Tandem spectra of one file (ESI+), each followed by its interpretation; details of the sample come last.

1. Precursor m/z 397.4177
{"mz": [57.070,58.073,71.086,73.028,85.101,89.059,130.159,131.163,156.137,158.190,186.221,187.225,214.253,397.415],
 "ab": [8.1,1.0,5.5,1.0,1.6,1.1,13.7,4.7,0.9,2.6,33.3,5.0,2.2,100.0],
 "label": ["C4H9+","","C5H11+","","C6H13+","","C8H20N+","","","C10H24N+","C12H28N+","","C14H32N+","precursor"]}
Annotation: C25H53N2O+; most likely C25H52N2O as [M+H]+. No structure assigned. Confidence 0.97. It comes off at 600 s.
Possible structures for C25H52N2O [M+H]+ (probability): 1,3-didodecylurea, CCCCCCCCCCCCNC(=O)NCCCCCCCCCCCC: 30%; 1,1,3-trioctylurea, CCCCCCCCNC(=O)N(CCCCCCCC)CCCCCCCC: 4%; not listed: 66%

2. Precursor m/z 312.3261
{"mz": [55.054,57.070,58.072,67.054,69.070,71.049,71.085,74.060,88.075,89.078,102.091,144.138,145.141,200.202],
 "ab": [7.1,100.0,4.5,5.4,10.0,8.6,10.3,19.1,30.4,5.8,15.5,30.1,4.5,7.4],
 "label": ["C4H7+","C4H9+","","C5H7+","C5H9+","C4H7O+","C5H11+","C3H8NO+","C4H10NO+","","C5H12NO+","C8H18NO+","",""]}
Annotation: C20H42NO+; most likely C20H41NO as [M+H]+. No structure assigned. Confidence 0.97. It comes off at 464 s.
Possible structures for C20H41NO [M+H]+ (probability): Icosanamide, CCCCCCCCCCCCCCCCCCCC(N)=O: 6%; N-dodecyloctanamide, CCCCCCCCCCCCNC(=O)CCCCCCC: 6%; N-butyl-N-octyloctanamide, CCCCCCCCN(CCCC)C(=O)CCCCCCC: 4%; not listed: 84%

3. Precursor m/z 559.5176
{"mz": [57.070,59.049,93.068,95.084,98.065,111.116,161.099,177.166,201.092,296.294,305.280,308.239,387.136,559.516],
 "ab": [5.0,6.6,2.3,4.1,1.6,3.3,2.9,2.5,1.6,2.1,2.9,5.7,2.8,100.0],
 "label": ["C4H9+","C3H7O+","","","","C8H15+","","","","C19H38NO+","C19H38NaO+","","","precursor"]}
Annotation: C34H68N2NaO2+; most likely C34H68N2O2 as [M+Na]+. No structure assigned. This ion alone may not settle the call. Confidence 0.93. It comes off at 785 s.

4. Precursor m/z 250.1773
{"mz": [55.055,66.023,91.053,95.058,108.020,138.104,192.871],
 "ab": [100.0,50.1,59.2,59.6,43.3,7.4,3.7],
 "label": ["C4H7+","","","","","",""]}
Annotation: The ion is C13H25NNaO2+. This ion alone may not settle the call. Confidence 0.96. It comes off at 428 s.

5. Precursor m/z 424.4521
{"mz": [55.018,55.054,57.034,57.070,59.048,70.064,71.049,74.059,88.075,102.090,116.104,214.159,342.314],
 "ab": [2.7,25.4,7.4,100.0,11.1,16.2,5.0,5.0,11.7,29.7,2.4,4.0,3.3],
 "label": ["","C4H7+","C3H5O+","C4H9+","C3H7O+","C4H8N+","C4H7O+","","C4H10NO+","C5H12NO+","","",""]}
Annotation: C28H58NO+; most likely C28H57NO as [M+H]+. No structure assigned. Class: Fatty Acyls. Confidence 0.87. It comes off at 697 s.
Possible structures for C28H57NO [M+H]+ (probability): octacosanamide, CCCCCCCCCCCCCCCCCCCCCCCCCCCC(N)=O: 21%; N-dodecylhexadecanamide, CCCCCCCCCCCCCCCC(=O)NCCCCCCCCCCCC: 4%; N-octylicosanamide, CCCCCCCCCCCCCCCCCCCC(=O)NCCCCCCCC: 4%; not listed: 71%

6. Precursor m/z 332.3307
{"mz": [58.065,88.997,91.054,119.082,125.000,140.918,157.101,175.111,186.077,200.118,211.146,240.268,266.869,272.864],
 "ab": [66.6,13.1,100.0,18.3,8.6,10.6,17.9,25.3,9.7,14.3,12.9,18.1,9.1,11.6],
 "label": ["C3H8N+","","C7H7+","","","","","","","","","C16H34N+","",""]}
Annotation: The ion is C23H42N+. Confidence 1.00. It comes off at 197 s.

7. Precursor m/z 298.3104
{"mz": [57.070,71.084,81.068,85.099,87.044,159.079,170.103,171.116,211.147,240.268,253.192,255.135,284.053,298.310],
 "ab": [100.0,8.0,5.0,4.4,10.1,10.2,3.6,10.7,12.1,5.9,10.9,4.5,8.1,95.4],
 "label": ["C4H9+","C5H11+","","","","","","","","C16H34N+","","","","precursor"]}
Annotation: The ion is C19H40NO+. Confidence 0.99. It comes off at 512 s.

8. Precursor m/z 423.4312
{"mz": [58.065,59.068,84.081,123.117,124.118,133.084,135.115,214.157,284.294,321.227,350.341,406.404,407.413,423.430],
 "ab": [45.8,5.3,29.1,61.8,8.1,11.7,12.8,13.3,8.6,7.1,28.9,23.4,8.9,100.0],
 "label": ["C3H8N+","","C5H10N+","C9H15+","","","","","C18H38NO+","","C23H44NO+","C27H52NO+","","precursor"]}
Annotation: C27H55N2O+; most likely C27H54N2O as [M+H]+. No structure assigned. Confidence 0.92. It comes off at 252 s.
Possible structures for C27H54N2O [M+H]+ (probability): N-(2,2,6,6-tetramethylpiperidin-4-yl)octadecanamide, CCCCCCCCCCCCCCCCCC(=O)NC1CC(C)(C)NC(C)(C)C1: 38%; not listed: 62%

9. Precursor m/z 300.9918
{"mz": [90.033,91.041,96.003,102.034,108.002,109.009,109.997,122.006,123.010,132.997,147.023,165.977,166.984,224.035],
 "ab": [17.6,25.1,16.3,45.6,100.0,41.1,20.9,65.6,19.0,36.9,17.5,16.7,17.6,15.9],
 "label": ["","C6H5N+•","C5H4S+•","C7H4N+","C6H4S+•","","","C6H4NS+","","","","C7H4NS2+","",""]}
Annotation: C14H9N2S3+; most likely C14H8N2S3 as [M+H]+. No structure assigned. Confidence 0.91. It comes off at 230 s.

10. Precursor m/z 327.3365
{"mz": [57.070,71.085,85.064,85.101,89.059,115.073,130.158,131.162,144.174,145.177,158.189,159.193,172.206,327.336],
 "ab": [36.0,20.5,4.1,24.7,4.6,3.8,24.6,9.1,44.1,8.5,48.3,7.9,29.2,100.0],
 "label": ["C4H9+","C5H11+","C5H9O+","C6H13+","","","C8H20N+","","C9H22N+","","C10H24N+","","C11H26N+","precursor"]}
Annotation: C20H43N2O+; most likely C20H42N2O as [M+H]+. No structure assigned. Confidence 0.96. It comes off at 435 s.
Possible structures for C20H42N2O [M+H]+ (probability): 1-decyl-3-nonylurea, CCCCCCCCCCNC(=O)NCCCCCCCCC: 9%; 1-octyl-3-undecylurea, CCCCCCCCCCCNC(=O)NCCCCCCCC: 5%; not listed: 86%

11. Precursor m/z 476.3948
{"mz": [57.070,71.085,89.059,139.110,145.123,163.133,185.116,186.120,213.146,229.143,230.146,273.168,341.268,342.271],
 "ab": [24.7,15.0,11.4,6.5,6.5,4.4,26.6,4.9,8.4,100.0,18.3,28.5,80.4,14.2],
 "label": ["C4H9+","C5H11+","","","C8H17O2+","C8H19O3+","C10H17O3+","","","C12H21O4+","","","",""]}
Annotation: C26H54NO6+; most likely C26H50O6 as [M+NH4]+. No structure assigned. Confidence 0.98. It comes off at 503 s.

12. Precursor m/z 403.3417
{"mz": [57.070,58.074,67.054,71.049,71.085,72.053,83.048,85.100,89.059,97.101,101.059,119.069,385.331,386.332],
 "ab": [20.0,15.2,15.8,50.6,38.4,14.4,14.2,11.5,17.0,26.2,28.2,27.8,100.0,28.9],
 "label": ["C4H9+","","C5H7+","C4H7O+","C5H11+","","","C6H13+","","C7H13+","C5H9O2+","","C23H45O4+",""]}
Annotation: The ion is C23H47O5+. Confidence 0.90. It comes off at 431 s.
Possible structures for C23H46O5 [M+H]+ (probability): [3-hydroxy-2,2-bis(hydroxymethyl)propyl] octadecanoate, CCCCCCCCCCCCCCCCCC(=O)OCC(CO)(CO)CO: 26%; [2-hydroxy-3-(2-hydroxyethoxy)propyl] octadecanoate, CCCCCCCCCCCCCCCCCC(=O)OCC(O)COCCO: 18%; CCCCCCCCCCCCCCC(CC)C(=O)OCC(CO)(CO)CO: 4%; CC(C)CCCCCCCCCCCCCCC(=O)OCC(CO)(CO)CO: 4%; [3-hydroxy-2,2-bis(hydroxymethyl)propyl] 2-octyldecanoate, CCCCCCCCC(CCCCCCCC)C(=O)OCC(CO)(CO)CO: 4%; not listed: 44%

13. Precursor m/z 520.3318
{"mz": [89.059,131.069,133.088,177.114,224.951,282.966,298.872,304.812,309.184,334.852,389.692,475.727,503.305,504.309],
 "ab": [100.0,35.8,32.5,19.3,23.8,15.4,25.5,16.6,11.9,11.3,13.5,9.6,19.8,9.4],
 "label": ["C4H9O2+","C6H11O3+","","C11H15NO+•","","","","","","","","","C22H47O12+",""]}
Annotation: The ion is C22H50NO12+. Confidence 0.96. It comes off at 891 s.

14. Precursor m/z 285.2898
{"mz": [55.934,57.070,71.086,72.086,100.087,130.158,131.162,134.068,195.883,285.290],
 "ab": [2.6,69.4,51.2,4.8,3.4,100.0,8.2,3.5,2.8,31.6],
 "label": ["","C4H9+","C5H11+","","","C8H20N+","","","","precursor"]}
Annotation: C17H37N2O+; most likely C17H36N2O as [M+H]+. No structure assigned. Confidence 0.99. It comes off at 314 s.
Possible structures for C17H36N2O [M+H]+ (probability): 1,3-dioctylurea, CCCCCCCCNC(=O)NCCCCCCCC: 17%; not listed: 83%

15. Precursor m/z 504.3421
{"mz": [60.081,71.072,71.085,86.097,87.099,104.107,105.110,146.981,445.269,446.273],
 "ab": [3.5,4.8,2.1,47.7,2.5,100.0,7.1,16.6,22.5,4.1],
 "label": ["","","","C5H12N+","","C5H14NO+","","C2H5NaO4P+","C21H43NaO6P+",""]}
Annotation: The ion is C24H52NNaO6P+. Class: Glycerophospholipids. Confidence 1.00. It comes off at 169 s.

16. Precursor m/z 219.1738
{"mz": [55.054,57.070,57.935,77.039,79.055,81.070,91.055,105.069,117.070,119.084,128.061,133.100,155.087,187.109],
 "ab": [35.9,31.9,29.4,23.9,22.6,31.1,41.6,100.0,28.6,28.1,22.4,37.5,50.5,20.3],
 "label": ["C4H7+","C4H9+","","C6H5+","C6H7+","C6H9+","C7H7+","C8H9+","C9H9+","","","C10H13+","",""]}
Annotation: The ion is C15H23O+. Confidence 1.00. It comes off at 360 s.

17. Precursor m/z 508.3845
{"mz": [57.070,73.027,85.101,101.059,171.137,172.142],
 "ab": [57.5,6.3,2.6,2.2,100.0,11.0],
 "label": ["C4H9+","","","","C10H19O2+",""]}
Annotation: C26H54NO8+; most likely C26H50O8 as [M+NH4]+. No structure assigned. Confidence 0.98. It comes off at 387 s.
Possible structures for C26H50O8 [M+NH4]+ (probability): CCCCC(CC)C(=O)OCCOCCOCCOCCOCCOC(=O)C(CC)CCCC: 46%; CCCCCCCC(=O)OCCOCCOCCOCCOCCOC(=O)C(CC)CCCC: 3%; not listed: 51%

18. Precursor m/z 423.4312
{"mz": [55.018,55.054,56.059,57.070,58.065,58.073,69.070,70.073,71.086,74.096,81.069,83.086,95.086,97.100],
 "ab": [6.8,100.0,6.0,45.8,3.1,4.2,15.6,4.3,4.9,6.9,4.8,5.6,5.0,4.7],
 "label": ["C3H3O+","C4H7+","","C4H9+","","","C5H9+","","C5H11+","C4H12N+","C6H9+","C6H11+","C7H11+",""]}
Annotation: C27H55N2O+; most likely C27H54N2O as [M+H]+. No structure assigned. Confidence 0.95. It comes off at 603 s.

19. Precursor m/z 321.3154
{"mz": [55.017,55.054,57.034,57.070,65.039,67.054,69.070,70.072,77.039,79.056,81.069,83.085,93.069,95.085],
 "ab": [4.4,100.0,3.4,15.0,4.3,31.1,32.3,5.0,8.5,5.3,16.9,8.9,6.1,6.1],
 "label": ["","C4H7+","","C4H9+","C5H5+","C5H7+","C5H9+","","C6H5+","","C6H9+","C6H11+","","C7H11+"]}
Annotation: The ion is C22H41O+. Confidence 0.96. It comes off at 528 s.

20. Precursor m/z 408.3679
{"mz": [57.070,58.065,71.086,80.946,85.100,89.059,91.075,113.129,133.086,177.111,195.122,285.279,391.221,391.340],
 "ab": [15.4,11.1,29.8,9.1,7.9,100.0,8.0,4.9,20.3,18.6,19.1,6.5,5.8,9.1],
 "label": ["C4H9+","","C5H11+","","","","C4H11O2+","","","","C8H19O5+","","","C22H47O5+"]}
Annotation: C22H50NO5+; most likely C22H46O5 as [M+NH4]+. No structure assigned. Confidence 0.94. It comes off at 391 s.
Possible structures for C22H46O5 [M+NH4]+ (probability): 2-[2-[2-(2-tetradecoxyethoxy)ethoxy]ethoxy]ethanol, CCCCCCCCCCCCCCOCCOCCOCCOCCO: 52%; not listed: 48%

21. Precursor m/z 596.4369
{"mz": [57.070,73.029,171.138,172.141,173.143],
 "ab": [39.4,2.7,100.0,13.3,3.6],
 "label": ["C4H9+","","C10H19O2+","",""]}
Annotation: C30H62NO10+; most likely C30H58O10 as [M+NH4]+. No structure assigned. Confidence 0.95. It comes off at 369 s.
Possible structures for C30H58O10 [M+NH4]+ (probability): CCCCC(CC)C(=O)OCCOCCOCCOCCOCCOCCOCCOC(=O)C(CC)CCCC: 31%; not listed: 69%

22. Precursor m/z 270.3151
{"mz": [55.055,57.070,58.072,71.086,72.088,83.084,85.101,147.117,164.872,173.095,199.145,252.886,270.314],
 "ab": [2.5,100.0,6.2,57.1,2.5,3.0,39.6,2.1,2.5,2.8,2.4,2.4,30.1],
 "label": ["","C4H9+","","C5H11+","","","C6H13+","","","","","","precursor"]}
Annotation: The ion is C18H40N+. Confidence 1.00. It comes off at 231 s.

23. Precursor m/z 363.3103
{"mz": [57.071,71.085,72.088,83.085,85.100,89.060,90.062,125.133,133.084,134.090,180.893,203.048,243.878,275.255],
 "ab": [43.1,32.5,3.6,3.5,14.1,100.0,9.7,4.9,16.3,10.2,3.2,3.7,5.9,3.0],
 "label": ["C4H9+","C5H11+","","C6H11+","C6H13+","","","","","","","","",""]}
Annotation: [M+H]+ of C20H42O5. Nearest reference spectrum 3,6,9,12-Tetraoxatetracosan-1-ol, CCCCCCCCCCCCOCCOCCOCCOCCO; the fit is partial, so an isomer is as likely. Chain, branch and double-bond positions are not determined. It comes off at 289 s.

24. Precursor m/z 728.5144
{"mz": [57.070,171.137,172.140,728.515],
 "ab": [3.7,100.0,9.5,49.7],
 "label": ["","C10H19O2+","","precursor"]}
Annotation: C36H74NO13+; most likely C36H70O13 as [M+NH4]+. No structure assigned. Confidence 0.97. It comes off at 345 s.
Possible structures for C36H70O13 [M+NH4]+ (probability): CCCCCCCC(=O)OCCOCCOCCOCCOCCOCCOCCOCCOCCOCCOC(=O)CCCCCCC: 45%; CCCCCCCC(=O)OCCOCCOCCOCCOCCOCCOCCOCCOCCOCCOC(=O)C(CC)CCCC: 15%; CCCCC(CC)C(=O)OCCOCCOCCOCCOCCOCCOCCOCCOCCOCCOC(=O)C(CC)CCCC: 4%; not listed: 36%

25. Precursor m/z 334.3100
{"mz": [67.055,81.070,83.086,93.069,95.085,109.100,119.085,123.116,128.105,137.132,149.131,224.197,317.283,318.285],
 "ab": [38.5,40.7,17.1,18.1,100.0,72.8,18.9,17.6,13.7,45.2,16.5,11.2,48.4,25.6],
 "label": ["C5H7+","C6H9+","C6H11+","C7H9+","C7H11+","","C9H11+","","","C10H17+","","","C22H37O+",""]}
Annotation: The ion is C22H40NO+. Confidence 0.99. It comes off at 426 s.

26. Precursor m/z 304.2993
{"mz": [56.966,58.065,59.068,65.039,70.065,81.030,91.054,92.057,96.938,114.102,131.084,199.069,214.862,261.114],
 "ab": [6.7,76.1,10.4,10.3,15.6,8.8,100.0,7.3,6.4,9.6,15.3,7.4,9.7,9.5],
 "label": ["","C3H8N+","","C5H5+","C4H8N+","","C7H7+","","","","","","",""]}
Annotation: The ion is C21H38N+. Confidence 0.99. It comes off at 91 s.

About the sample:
Organism or sample type: Tunicata
MS platform: 6545 Q-TOF LC/MS
Preparation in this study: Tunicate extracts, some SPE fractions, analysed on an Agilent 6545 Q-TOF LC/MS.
Method: Agilent 6545 Q-TOF LC/MS
Material: tunicate
Project: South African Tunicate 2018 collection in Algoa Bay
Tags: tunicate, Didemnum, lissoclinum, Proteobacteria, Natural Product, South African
